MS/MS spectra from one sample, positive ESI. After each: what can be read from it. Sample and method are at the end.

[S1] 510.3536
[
135.120 : 3
195.037 : 3
216.952 : 8
369.335 : 55 (C23H45O3+)
389.898 : 5
449.297 : 18
492.331 : 12
492.348 : 4 (C25H51NO6P+ loss of H2O)
508.723 : 4
510.355 : 100 (C25H53NO7P+ (precursor))
]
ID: LPE 20:0, C25H52NO7P, [M+H]+; lysophosphatidylethanolamine by its class-specific fragments. Retention 3.5 min.

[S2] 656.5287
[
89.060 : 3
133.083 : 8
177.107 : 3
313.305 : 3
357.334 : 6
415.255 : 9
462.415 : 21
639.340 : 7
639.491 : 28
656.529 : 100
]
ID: No annotation. Retention 3.4 min.

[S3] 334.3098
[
67.058 : 6
81.071 : 13 (C6H9+)
95.087 : 18
107.085 : 6 (C8H11+)
123.118 : 8 (C9H15+)
135.115 : 6
278.247 : 8 (C18H32NO+ loss of C4H8)
299.278 : 9
317.284 : 54 (C22H37O+ loss of NH3)
334.311 : 100 (C22H40NO+ (precursor))
]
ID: The ion is C22H40NO+. Retention 3.3 min.

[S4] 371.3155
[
59.064 : 19
71.086 : 11 (C5H11+)
101.059 : 32 (C5H9O2+)
111.044 : 29 (C6H7O2+)
129.055 : 100 (C6H9O3+)
147.066 : 24 (C6H11O4+)
195.037 : 31
241.178 : 21 (C14H25O3+)
259.188 : 19
371.316 : 80 (C22H43O4+ (precursor))
]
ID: C22H43O4+; most likely C22H42O4 as [M+H]+. No structure assigned. Likely class: Fatty Acyls. Retention 3.6 min.
Ranked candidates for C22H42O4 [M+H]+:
- 0.30 Di(2-ethylhexyl) adipate, CCCCC(CC)COC(=O)CCCCC(=O)OCC(CC)CCCC
- 0.05 Dioctyl adipate, CCCCCCCCOC(=O)CCCCC(=O)OCCCCCCCC
- 0.65 not listed

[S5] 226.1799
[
67.055 : 19 (C5H7+)
79.055 : 29 (C6H7+)
81.070 : 44 (C6H9+)
95.087 : 36
131.088 : 25
163.145 : 25
173.132 : 50 (C13H17+ loss of 2 H2O + NH3)
191.144 : 49 (C13H19O+ loss of H2O + NH3)
208.170 : 30 (C13H22NO+ loss of H2O)
226.180 : 100 (C13H24NO2+ (precursor))
]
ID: The ion is C13H24NO2+. Retention 3.1 min.

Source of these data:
Organism or sample type: Mus musculus
Material: Sciatic Nerve
Health: diabetic
Genotype: db/db diabetic
Method: positive ion mode
Project: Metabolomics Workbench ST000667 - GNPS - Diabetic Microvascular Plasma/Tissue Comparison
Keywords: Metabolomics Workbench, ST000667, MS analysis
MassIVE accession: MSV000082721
